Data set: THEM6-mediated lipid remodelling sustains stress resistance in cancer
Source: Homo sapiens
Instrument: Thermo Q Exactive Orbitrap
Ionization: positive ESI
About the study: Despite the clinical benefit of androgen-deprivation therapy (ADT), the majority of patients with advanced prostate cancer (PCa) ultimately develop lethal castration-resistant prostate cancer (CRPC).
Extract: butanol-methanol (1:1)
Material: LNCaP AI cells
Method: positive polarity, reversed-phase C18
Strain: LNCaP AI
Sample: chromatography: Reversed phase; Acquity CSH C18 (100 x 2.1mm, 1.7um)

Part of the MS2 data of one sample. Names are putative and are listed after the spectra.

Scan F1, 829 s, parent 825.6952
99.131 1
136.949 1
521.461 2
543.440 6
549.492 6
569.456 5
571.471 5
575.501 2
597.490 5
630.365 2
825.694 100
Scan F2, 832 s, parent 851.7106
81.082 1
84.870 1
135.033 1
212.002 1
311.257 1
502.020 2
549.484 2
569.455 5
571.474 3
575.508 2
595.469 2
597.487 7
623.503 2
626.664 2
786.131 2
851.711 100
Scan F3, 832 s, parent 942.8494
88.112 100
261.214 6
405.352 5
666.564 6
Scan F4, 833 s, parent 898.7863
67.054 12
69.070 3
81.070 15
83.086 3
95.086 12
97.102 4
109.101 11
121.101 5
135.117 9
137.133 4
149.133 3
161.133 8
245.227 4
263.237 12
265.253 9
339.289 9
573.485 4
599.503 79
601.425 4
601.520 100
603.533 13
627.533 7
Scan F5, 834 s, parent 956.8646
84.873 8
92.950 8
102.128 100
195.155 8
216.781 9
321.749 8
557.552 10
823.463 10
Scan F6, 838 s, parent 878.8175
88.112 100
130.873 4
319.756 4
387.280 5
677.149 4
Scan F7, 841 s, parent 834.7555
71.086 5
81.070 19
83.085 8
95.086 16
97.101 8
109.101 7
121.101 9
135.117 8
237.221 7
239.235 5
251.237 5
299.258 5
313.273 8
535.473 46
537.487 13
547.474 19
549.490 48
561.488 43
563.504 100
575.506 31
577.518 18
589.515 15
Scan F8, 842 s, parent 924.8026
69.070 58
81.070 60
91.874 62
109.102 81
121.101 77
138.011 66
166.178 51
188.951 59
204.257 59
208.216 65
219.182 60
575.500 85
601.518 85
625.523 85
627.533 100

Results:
F1 (825.6952): Tentative composition C51H94NaO6+.
Peaks: m/z 569.456 C35H62NaO4+; m/z 575.501 C35H68NaO4+; m/z 825.694 precursor
F2 (851.7106): C53H96NaO6+; most likely C53H96O6 as [M+Na]+. No structure assigned.
Peaks: m/z 549.484 C33H66NaO4+; m/z 571.474 C37H63O4+; m/z 595.469 C37H64NaO4+; m/z 623.503 C39H68NaO4+; m/z 851.711 precursor
F3 (942.8494): Composition C60H112NO6+; not identified further. Likely class: Glycerolipids.
Peaks: m/z 405.352 C30H45+
F4 (898.7863): triacylglycerol; TG 54:5; C57H100O6; [M+NH4]+. Sum composition; the individual chains are not resolved.
Peaks: m/z 67.054 C5H7+; m/z 81.070 C6H9+; m/z 95.086 C7H11+; m/z 97.102 C7H13+; m/z 109.101 C8H13+; m/z 121.101 C9H13+; m/z 135.117 C10H15+; m/z 137.133 C10H17+; m/z 161.133 C12H17+; m/z 263.237 C18H31O+; m/z 265.253 C18H33O+; m/z 339.289 C21H39O3+; m/z 599.503 C39H67O4+; m/z 601.520 C39H69O4+; m/z 603.533 C39H71O4+; m/z 627.533 C41H71O4+
F5 (956.8646): Composition C61H114NO6+; not identified further. Likely class: Glycerolipids.
Peaks: m/z 557.552 C35H73O4+
F6 (878.8175): Composition C55H108NO6+; not identified further.
F7 (834.7555): Level 3: TG 49:2 | C52H96O6 | [M+NH4]+. Only the total of carbons and double bonds is known.
Peaks: m/z 71.086 C5H11+; m/z 81.070 C6H9+; m/z 83.085 C6H11+; m/z 95.086 C7H11+; m/z 97.101 C7H13+; m/z 109.101 C8H13+; m/z 121.101 C9H13+; m/z 135.117 C10H15+; m/z 237.221 C16H29O+; m/z 251.237 C17H31O+; m/z 299.258 C18H35O3+; m/z 313.273 C19H37O3+; m/z 535.473 C34H63O4+; m/z 537.487 C34H65O4+; m/z 547.474 C35H63O4+; m/z 549.490 C35H65O4+; m/z 561.488 C36H65O4+; m/z 563.504 C36H67O4+; m/z 575.506 C37H67O4+; m/z 577.518 C37H69O4+
F8 (924.8026): triacylglycerol; TG 56:6; C59H102O6; [M+NH4]+.
Peaks: m/z 69.070 C5H9+; m/z 81.070 C6H9+; m/z 109.102 C8H13+; m/z 121.101 C9H13+; m/z 601.518 C39H69O4+; m/z 627.533 C41H71O4+
